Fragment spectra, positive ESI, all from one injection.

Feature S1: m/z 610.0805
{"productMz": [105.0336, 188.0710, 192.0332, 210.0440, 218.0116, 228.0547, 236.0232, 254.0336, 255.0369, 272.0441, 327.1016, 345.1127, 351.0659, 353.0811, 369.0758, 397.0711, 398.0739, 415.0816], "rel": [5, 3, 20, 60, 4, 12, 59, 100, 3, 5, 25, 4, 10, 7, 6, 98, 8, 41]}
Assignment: No annotation. RT = 1.3 min

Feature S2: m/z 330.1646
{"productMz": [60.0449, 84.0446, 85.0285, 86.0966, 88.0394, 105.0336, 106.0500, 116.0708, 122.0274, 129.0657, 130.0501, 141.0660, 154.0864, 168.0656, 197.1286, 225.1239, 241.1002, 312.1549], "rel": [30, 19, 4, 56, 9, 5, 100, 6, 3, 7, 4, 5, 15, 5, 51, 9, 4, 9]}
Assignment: Composition C14H24N3O6+; not identified further. Class: Carboxylic acids and derivatives. Estimated probability 1.00. RT = 1.3 min.
Fragment ions: 60.0449 C2H6NO+ | 84.0446 C4H6NO+ | 86.0966 C5H12N+ | 88.0394 C3H6NO2+ | 105.0336 C7H5O+ | 106.0500 C3H8NO3+ | 116.0708 C5H10NO2+ | 129.0657 C5H9N2O2+ | 130.0501 C5H8NO3+ | 141.0660 C6H9N2O2+ | 154.0864 C8H12NO2+ | 168.0656 C8H10NO3+ | 197.1286 C10H17N2O2+ | 225.1239 C11H17N2O3+ | 312.1549 C14H22N3O5+ (H2O lost)
Chance of each structure: Glu-Leu-Ser, CC(C)CC(NC(=O)C(N)CCC(=O)O)C(=O)NC(CO)C(=O)O as [M+H-H2O]+ (0.12) | CC(C)CC(NC(=O)C1CCC(=O)N1)C(=O)NC(CO)C(=O)O as [M+H]+ (in silico) (0.07) | Glu-Ile-Ser, CCC(C)C(NC(=O)C(N)CCC(=O)O)C(=O)NC(CO)C(=O)O as [M+H-H2O]+ (0.04) | other (0.77)

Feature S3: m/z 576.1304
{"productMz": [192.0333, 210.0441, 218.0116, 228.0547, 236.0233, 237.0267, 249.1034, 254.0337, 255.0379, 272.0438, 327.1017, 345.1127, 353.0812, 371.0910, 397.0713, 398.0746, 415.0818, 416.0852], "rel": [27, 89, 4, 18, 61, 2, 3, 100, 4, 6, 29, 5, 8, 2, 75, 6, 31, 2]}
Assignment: Unassigned. RT = 1.3 min

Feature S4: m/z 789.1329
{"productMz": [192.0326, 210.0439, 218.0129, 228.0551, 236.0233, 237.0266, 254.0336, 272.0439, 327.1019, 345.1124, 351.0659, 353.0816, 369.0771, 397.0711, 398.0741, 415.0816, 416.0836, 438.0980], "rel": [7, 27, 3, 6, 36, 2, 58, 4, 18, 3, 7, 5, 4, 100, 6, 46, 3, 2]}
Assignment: No confident match or formula. RT = 1.3 min

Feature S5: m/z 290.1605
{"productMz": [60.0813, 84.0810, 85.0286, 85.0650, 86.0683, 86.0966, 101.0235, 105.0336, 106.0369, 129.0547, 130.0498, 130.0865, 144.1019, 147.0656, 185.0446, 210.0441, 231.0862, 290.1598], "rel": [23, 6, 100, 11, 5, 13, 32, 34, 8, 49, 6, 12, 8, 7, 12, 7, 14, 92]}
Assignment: Lipid: CAR 6:1;O2 (C13H23NO6, [M+H]+). Only the carbons, unsaturation and extra oxygens of the chain are known. RT = 1.3 min.
Fragment ions: 60.0813 C3H10N+ | 84.0810 C5H10N+ | 85.0286 C4H5O2+ | 85.0650 C5H9O+ | 86.0966 C5H12N+ | 101.0235 C4H5O3+ | 105.0336 C7H5O+ | 129.0547 C6H9O3+ | 130.0498 C5H8NO3+ | 130.0865 C6H12NO2+ | 144.1019 C7H14NO2+ | 147.0656 C6H11O4+ | 231.0862 C10H15O6+ (C3H9N lost) | 290.1598 C13H24NO6+ (precursor)

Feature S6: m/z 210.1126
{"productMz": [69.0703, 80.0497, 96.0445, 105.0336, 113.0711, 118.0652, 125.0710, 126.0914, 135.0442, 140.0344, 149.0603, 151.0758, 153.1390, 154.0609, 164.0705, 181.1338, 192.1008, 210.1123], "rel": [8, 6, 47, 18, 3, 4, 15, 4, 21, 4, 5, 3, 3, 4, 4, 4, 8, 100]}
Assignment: Composition C11H16NO3+; not identified further. Estimated probability 0.99. RT = 1.3 min.
Fragment ions: 69.0703 C5H9+ | 80.0497 C5H6N+ | 96.0445 C5H6NO+ | 105.0336 C7H5O+ | 118.0652 C8H8N+ (C3H8O3 lost) | 126.0914 C7H12NO+ (C4H4O2 lost) | 135.0442 C8H7O2+ (C3H9NO lost) | 140.0344 C6H6NO3+ (C5H10 lost) | 149.0603 C9H9O2+ (C2H7NO lost) | 151.0758 C9H11O2+ (C2H5NO lost) | 164.0705 C9H10NO2+ (C2H6O lost) | 210.1123 C11H16NO3+ (precursor)

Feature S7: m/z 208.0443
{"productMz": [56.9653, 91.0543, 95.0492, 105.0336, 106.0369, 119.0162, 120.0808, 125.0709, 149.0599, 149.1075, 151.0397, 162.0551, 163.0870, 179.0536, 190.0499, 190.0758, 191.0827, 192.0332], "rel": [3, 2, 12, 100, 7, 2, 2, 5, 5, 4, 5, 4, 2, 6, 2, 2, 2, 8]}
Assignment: No confident match or formula. RT = 1.3 min

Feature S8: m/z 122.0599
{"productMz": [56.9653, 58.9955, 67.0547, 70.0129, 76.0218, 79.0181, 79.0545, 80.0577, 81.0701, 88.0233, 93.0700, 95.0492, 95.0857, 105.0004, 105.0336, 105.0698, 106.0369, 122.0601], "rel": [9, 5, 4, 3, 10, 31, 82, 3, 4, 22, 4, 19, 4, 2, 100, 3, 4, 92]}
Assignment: Composition C7H8NO+; not identified further. Class: Benzene and substituted derivatives. Estimated probability 1.00. RT = 1.3 min.
Fragment ions: 79.0181 C5H3O+ (C2H5N lost) | 79.0545 C6H7+ (HNCO lost) | 95.0492 C6H7O+ (HCN lost) | 105.0336 C7H5O+ (NH3 lost) | 122.0601 C7H8NO+ (precursor)

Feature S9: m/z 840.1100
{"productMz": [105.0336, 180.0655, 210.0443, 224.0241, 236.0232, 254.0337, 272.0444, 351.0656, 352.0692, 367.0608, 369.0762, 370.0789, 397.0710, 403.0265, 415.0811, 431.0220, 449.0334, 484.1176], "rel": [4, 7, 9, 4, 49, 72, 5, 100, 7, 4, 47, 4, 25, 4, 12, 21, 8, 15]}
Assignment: No annotation. RT = 1.3 min

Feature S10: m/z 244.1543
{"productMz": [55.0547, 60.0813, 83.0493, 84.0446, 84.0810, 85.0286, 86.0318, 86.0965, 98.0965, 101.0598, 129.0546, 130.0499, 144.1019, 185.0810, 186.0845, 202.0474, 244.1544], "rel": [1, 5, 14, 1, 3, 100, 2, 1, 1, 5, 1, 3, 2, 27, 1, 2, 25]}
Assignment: Composition C12H22NO4+; not identified further. Class: Fatty Acyls. Estimated probability 1.00. RT = 1.4 min.
Fragment ions: 60.0813 C3H10N+ | 83.0493 C5H7O+ | 85.0286 C4H5O2+ | 101.0598 C5H9O2+ | 185.0810 C9H13O4+ (C3H9N lost) | 244.1544 C12H22NO4+ (precursor)

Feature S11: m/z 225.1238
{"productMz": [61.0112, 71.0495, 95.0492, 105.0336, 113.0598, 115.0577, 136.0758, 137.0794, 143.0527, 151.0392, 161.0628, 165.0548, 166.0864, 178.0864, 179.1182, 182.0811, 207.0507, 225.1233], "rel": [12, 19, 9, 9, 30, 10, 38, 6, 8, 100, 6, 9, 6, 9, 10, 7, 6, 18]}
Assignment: Ion C11H17N2O3+, likely [M+H]+ of C11H16N2O3; structure open. Estimated probability 0.75. RT = 1.4 min.
Fragment ions: 71.0495 C4H7O+ | 95.0492 C6H7O+ | 105.0336 C7H5O+ | 113.0598 C6H9O2+ | 136.0758 C8H10NO+ (C3H7NO2 lost) | 151.0392 C8H7O3+ (C3H10N2 lost) | 165.0548 C9H9O3+ (C2H8N2 lost) | 166.0864 C9H12NO2+ (C2H5NO lost) | 178.0864 C10H12NO2+ (CH5NO lost) | 179.1182 C10H15N2O+ (CH2O2 lost) | 182.0811 C9H12NO3+ (C2H5N lost) | 225.1233 C11H17N2O3+ (precursor)

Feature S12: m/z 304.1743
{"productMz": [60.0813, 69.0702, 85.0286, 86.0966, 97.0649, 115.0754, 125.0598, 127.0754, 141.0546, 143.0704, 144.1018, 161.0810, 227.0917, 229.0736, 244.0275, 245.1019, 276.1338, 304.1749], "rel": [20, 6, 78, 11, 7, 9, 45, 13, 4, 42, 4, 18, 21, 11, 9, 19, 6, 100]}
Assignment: CAR 7:1;O2, C14H25NO6, [M+H]+; acylcarnitine by its class-specific fragments. The places of the oxygens and of any double bond are not determined. RT = 1.4 min.
Fragment ions: 60.0813 C3H10N+ | 69.0702 C5H9+ | 85.0286 C4H5O2+ | 86.0966 C5H12N+ | 97.0649 C6H9O+ | 115.0754 C6H11O2+ | 125.0598 C7H9O2+ | 127.0754 C7H11O2+ | 141.0546 C7H9O3+ | 143.0704 C7H11O3+ | 144.1018 C7H14NO2+ | 161.0810 C7H13O4+ | 227.0917 C11H15O5+ (C3H11NO lost) | 245.1019 C11H17O6+ (C3H9N lost) | 304.1749 C14H26NO6+ (precursor)

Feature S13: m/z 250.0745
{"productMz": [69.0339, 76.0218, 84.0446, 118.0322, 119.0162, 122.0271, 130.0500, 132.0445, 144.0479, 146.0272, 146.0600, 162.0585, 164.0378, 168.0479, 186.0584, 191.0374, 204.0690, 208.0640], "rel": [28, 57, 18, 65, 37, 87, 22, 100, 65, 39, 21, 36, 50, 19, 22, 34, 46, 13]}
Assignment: Ion C9H16NO5S+, likely [M+H]+ of C9H15NO5S; structure open. Class: Carboxylic acids and derivatives. Estimated probability 1.00. RT = 1.4 min.
Fragment ions: 69.0339 C4H5O+ | 76.0218 C2H6NS+ | 84.0446 C4H6NO+ | 118.0322 C4H8NOS+ | 119.0162 C4H7O2S+ | 122.0271 C3H8NO2S+ | 130.0500 C5H8NO3+ | 132.0445 C8H6NO+ | 144.0479 C6H10NOS+ | 146.0272 C5H8NO2S+ | 146.0600 C9H8NO+ | 162.0585 C6H12NO2S+ (C3H4O3 lost) | 164.0378 C5H10NO3S+ (C4H6O2 lost) | 168.0479 C8H10NOS+ (CH6O4 lost) | 186.0584 C8H12NO2S+ (CH2O2 + H2O lost) | 191.0374 C7H11O4S+ (C2H5NO lost) | 204.0690 C8H14NO3S+ (CH2O2 lost) | 208.0640 C7H14NO4S+ (C2H2O lost)
Chance of each structure for C9H15NO5S [M+H]+: 3-[(2R)-2-acetamido-2-carboxyethyl]sulfanylbutanoic acid, CC(=O)NC(CSC(C)CC(=O)O)C(=O)O (0.35) | CC(=O)NC(CSCC(C)C(=O)O)C(=O)O (0.11) | other (0.54)

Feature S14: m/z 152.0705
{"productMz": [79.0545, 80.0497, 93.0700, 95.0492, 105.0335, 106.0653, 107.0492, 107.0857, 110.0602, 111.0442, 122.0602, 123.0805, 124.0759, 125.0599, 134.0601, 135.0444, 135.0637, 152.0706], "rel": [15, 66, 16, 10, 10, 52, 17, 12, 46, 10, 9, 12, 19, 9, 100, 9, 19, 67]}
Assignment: Composition C8H10NO2+; not identified further. Estimated probability 0.92. RT = 1.4 min.
Fragment ions: 79.0545 C6H7+ (C2H3NO2 lost) | 80.0497 C5H6N+ (C3H4O2 lost) | 93.0700 C7H9+ (CHNO2 lost) | 95.0492 C6H7O+ (C2H3NO lost) | 105.0335 C7H5O+ (CH5NO lost) | 106.0653 C7H8N+ (CH2O2 lost) | 107.0492 C7H7O+ (CH3NO lost) | 110.0602 C6H8NO+ (C2H2O lost) | 111.0442 C6H7O2+ (C2H3N lost) | 122.0602 C7H8NO+ (CH2O lost) | 124.0759 C7H10NO+ (CO lost) | 125.0599 C7H9O2+ (HCN lost) | 134.0601 C8H8NO+ (H2O lost) | 135.0444 C8H7O2+ (NH3 lost) | 152.0706 C8H10NO2+ (precursor)

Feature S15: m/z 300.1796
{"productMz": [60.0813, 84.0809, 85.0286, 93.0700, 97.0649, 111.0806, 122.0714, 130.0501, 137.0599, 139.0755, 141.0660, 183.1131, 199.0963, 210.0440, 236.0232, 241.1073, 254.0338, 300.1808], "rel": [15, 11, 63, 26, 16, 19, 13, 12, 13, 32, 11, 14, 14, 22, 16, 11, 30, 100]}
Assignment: Level 3: CAR 8:2;O | C15H25NO5 | [M+H]+. The places of the oxygens and of any double bond are not determined. RT = 1.4 min.
Fragment ions: 60.0813 C3H10N+ | 84.0809 C5H10N+ | 85.0286 C4H5O2+ | 93.0700 C7H9+ | 97.0649 C6H9O+ | 111.0806 C7H11O+ | 130.0501 C5H8NO3+ | 137.0599 C8H9O2+ | 139.0755 C8H11O2+ | 199.0963 C10H15O4+ | 241.1073 C12H17O5+ (C3H9N lost) | 300.1808 C15H26NO5+ (precursor)

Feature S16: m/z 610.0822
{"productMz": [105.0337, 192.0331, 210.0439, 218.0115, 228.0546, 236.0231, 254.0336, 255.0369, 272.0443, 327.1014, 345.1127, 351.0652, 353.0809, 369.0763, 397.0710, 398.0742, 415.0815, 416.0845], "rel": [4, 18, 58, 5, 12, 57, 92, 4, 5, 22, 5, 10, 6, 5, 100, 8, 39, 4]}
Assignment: No confident match or formula. RT = 1.4 min

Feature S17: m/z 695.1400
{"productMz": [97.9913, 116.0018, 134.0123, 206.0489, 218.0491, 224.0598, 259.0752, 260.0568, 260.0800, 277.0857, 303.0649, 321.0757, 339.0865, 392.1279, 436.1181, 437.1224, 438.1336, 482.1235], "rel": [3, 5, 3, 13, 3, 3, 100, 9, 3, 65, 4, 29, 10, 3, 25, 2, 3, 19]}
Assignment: Unassigned. RT = 1.4 min

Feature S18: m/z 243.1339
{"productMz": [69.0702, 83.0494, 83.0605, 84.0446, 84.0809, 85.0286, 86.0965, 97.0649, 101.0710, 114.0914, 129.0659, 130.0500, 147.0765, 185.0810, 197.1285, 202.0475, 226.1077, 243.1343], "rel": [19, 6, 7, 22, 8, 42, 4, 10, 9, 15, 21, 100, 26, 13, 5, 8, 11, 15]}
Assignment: Ion C11H19N2O4+, likely [M+H]+ of C11H18N2O4; structure open. Class: Carboxylic acids and derivatives. Estimated probability 0.72. RT = 1.4 min.
Fragment ions: 69.0702 C5H9+ | 83.0494 C5H7O+ | 83.0605 C4H7N2+ | 84.0446 C4H6NO+ | 84.0809 C5H10N+ | 85.0286 C4H5O2+ | 97.0649 C6H9O+ | 101.0710 C4H9N2O+ | 114.0914 C6H12NO+ | 129.0659 C5H9N2O2+ | 130.0500 C5H8NO3+ | 147.0765 C5H11N2O3+ (C6H8O lost) | 185.0810 C9H13O4+ (C2H6N2 lost) | 197.1285 C10H17N2O2+ (CH2O2 lost) | 226.1077 C11H16NO4+ (NH3 lost) | 243.1343 C11H19N2O4+ (precursor)

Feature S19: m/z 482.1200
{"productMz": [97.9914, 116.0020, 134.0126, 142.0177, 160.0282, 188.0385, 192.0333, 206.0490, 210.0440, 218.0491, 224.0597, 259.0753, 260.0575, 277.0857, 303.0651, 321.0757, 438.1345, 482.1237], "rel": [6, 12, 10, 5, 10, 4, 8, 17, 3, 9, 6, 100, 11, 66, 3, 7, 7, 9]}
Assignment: No confident match or formula. RT = 1.5 min

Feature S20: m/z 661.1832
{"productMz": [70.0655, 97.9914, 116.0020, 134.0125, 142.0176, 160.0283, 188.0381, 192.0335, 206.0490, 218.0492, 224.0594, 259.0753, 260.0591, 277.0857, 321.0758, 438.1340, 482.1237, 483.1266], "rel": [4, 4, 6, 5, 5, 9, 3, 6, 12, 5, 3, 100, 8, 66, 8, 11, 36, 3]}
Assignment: No confident match or formula. RT = 1.5 min

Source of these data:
Organism: Homo sapiens
Acquired on: Q Exactive
Sample metadata: method: C18 positive ESI, Q Exactive; extract: methanol; material: urine; clinical group: healthy
Project: Amerindians UrbanizationGradient
Repository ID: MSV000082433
